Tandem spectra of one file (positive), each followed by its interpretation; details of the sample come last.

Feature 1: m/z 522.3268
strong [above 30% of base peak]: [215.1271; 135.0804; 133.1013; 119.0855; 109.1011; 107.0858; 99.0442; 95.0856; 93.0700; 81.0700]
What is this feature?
Composition C25H48NO10+; not identified further. (p = 0.97). It comes off at 10.0 min.
Annotated peaks: 81.0700 C6H9+ | 93.0700 C7H9+ | 95.0856 C7H11+ | 99.0442 C5H7O2+ | 107.0858 C8H11+ | 109.1011 C8H13+ | 119.0855 C9H11+ | 133.1013 C10H13+ | 135.0804 C9H11O+ | 215.1271 C11H19O4+

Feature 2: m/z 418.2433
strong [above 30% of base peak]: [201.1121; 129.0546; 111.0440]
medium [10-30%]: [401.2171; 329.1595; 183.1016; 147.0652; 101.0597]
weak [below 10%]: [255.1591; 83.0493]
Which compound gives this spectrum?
C20H32O8, [M+NH4]+: (AA-BD)2 cylic or an isomer (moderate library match). O=C1CCCCC(=O)OCCCCOC(=O)CCCCC(=O)OCCCCO1. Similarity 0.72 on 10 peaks. It comes off at 10.1 min.
Annotated peaks: 83.0493 C5H7O+ | 101.0597 C5H9O2+ | 111.0440 C6H7O2+ | 129.0546 C6H9O3+ | 147.0652 C6H11O4+ | 183.1016 C10H15O3+ | 201.1121 C10H17O4+ | 255.1591 C14H23O4+ | 401.2171 C20H33O8+ (loss of NH3)

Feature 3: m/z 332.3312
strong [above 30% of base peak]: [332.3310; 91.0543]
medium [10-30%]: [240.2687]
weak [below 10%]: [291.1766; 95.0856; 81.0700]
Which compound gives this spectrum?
Benzyl-dimethyl-tetradecylammonium, CCCCCCCCCCCCCC[N+](C)(C)Cc1ccccc1 or a close isomer (C23H42N, [M]+). Likely class: Benzene and substituted derivatives. (p = 0.97). It comes off at 10.2 min.
Annotated peaks: 91.0543 C7H7+ | 240.2687 C16H34N+ (loss of C7H8) | 332.3310 precursor
Candidates for C23H42N [M]+, with the chance of each: 0.97 Benzyl-dimethyl-tetradecylammonium, CCCCCCCCCCCCCC[N+](C)(C)Cc1ccccc1 | 0.03 not listed

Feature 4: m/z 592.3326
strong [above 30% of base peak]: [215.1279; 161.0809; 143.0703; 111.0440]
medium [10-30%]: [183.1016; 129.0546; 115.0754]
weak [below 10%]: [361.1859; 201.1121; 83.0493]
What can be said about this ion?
C28H50NO12+; most likely C28H46O12 as [M+NH4]+. No structure assigned. (p = 0.98). It comes off at 10.2 min.
Annotated peaks: 83.0493 C5H7O+ | 111.0440 C6H7O2+ | 115.0754 C6H11O2+ | 129.0546 C6H9O3+ | 143.0703 C7H11O3+ | 161.0809 C7H13O4+ | 183.1016 C10H15O3+ | 201.1121 C10H17O4+ | 215.1279 C11H19O4+ | 361.1859 C17H29O8+

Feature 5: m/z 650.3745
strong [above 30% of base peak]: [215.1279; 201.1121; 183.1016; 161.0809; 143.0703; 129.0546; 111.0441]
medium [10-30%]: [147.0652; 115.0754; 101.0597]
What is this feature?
C31H56NO13+; most likely C31H52O13 as [M+NH4]+. No structure assigned. (p = 0.91). It comes off at 9.9 min.
Annotated peaks: 101.0597 C5H9O2+ | 111.0441 C6H7O2+ | 115.0754 C6H11O2+ | 129.0546 C6H9O3+ | 143.0703 C7H11O3+ | 147.0652 C6H11O4+ | 161.0809 C7H13O4+ | 183.1016 C10H15O3+ | 201.1121 C10H17O4+ | 215.1279 C11H19O4+

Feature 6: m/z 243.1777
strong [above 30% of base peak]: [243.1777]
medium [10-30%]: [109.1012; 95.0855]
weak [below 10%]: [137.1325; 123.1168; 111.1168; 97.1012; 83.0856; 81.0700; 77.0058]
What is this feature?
Composition C14H27OS+; not identified further. (p = 0.90). It comes off at 9.9 min.
Annotated peaks: 77.0058 C2H5OS+ | 81.0700 C6H9+ | 83.0856 C6H11+ | 95.0855 C7H11+ | 97.1012 C7H13+ | 109.1012 C8H13+ | 111.1168 C8H15+ | 123.1168 C9H15+ | 137.1325 C10H17+ | 243.1777 precursor

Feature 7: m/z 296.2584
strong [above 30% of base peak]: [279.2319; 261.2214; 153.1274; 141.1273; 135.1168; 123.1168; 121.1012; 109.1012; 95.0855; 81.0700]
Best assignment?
Composition C18H34NO2+; not identified further. (p = 1.00). It comes off at 10.3 min.
Annotated peaks: 81.0700 C6H9+ | 95.0855 C7H11+ | 109.1012 C8H13+ | 121.1012 C9H13+ | 123.1168 C9H15+ | 135.1168 C10H15+ | 141.1273 C9H17O+ | 153.1274 C10H17O+ | 261.2214 C18H29O+ (loss of H2O + NH3) | 279.2319 C18H31O2+ (loss of NH3)

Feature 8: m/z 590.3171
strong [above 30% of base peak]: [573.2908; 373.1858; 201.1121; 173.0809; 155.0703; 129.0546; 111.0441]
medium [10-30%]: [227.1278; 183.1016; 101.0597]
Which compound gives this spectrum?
C28H48NO12+; most likely C28H44O12 as [M+NH4]+. No structure assigned. (p = 0.98). It comes off at 10.1 min.
Annotated peaks: 101.0597 C5H9O2+ | 111.0441 C6H7O2+ | 129.0546 C6H9O3+ | 155.0703 C8H11O3+ | 173.0809 C8H13O4+ | 183.1016 C10H15O3+ | 201.1121 C10H17O4+ | 227.1278 C12H19O4+ | 373.1858 C18H29O8+ | 573.2908 C28H45O12+ (loss of NH3)

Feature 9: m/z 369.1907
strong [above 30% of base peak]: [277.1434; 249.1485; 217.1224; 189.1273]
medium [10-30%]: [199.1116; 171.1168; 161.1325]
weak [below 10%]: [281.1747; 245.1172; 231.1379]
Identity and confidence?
Composition C19H29O7+; not identified further. (p = 1.00). It comes off at 10.0 min.
Annotated peaks: 161.1325 C12H17+ | 171.1168 C13H15+ | 189.1273 C13H17O+ | 199.1116 C14H15O+ | 217.1224 C14H17O2+ | 231.1379 C15H19O2+ | 249.1485 C15H21O3+ | 277.1434 C16H21O4+ (loss of C3H8O3) | 281.1747 C16H25O4+ (loss of C3H4O3)

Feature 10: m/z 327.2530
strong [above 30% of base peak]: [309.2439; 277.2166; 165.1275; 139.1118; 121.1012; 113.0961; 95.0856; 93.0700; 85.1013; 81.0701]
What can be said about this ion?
C19H35O4+; most likely C19H34O4 as [M+H]+. No structure assigned. Likely class: Fatty Acyls. (p = 0.95). It comes off at 10.2 min.
Annotated peaks: 81.0701 C6H9+ | 85.1013 C6H13+ | 93.0700 C7H9+ | 95.0856 C7H11+ | 113.0961 C7H13O+ | 121.1012 C9H13+ | 139.1118 C9H15O+ | 165.1275 C11H17O+ | 277.2166 C18H29O2+ (loss of CH6O2)

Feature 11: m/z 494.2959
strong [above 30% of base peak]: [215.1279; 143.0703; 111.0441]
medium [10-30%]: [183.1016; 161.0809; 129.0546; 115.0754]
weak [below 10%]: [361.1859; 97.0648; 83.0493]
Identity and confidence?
C23H44NO10+; most likely C23H40O10 as [M+NH4]+. No structure assigned. (p = 0.99). It comes off at 10.0 min.
Annotated peaks: 83.0493 C5H7O+ | 111.0441 C6H7O2+ | 115.0754 C6H11O2+ | 129.0546 C6H9O3+ | 143.0703 C7H11O3+ | 161.0809 C7H13O4+ | 183.1016 C10H15O3+ | 215.1279 C11H19O4+ | 361.1859 C17H29O8+

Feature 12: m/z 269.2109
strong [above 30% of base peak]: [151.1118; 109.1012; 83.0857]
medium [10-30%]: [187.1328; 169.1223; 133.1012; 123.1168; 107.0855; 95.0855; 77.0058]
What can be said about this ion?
Composition C16H29O3+; not identified further. (p = 0.99). It comes off at 10.0 min.
Annotated peaks: 83.0857 C6H11+ | 95.0855 C7H11+ | 107.0855 C8H11+ | 109.1012 C8H13+ | 123.1168 C9H15+ | 133.1012 C10H13+ | 151.1118 C10H15O+ | 169.1223 C10H17O2+ | 187.1328 C10H19O3+ (loss of C6H10)

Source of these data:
Source given for the study: environmental samples
Instrument: Q Exactive
Study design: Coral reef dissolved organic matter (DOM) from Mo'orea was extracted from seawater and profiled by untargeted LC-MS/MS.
Setting: coral reef, Mo'orea
Material: seawater DOM (PPL extract)
Method: Q Exactive LC-MS/MS, PPL extract
Project: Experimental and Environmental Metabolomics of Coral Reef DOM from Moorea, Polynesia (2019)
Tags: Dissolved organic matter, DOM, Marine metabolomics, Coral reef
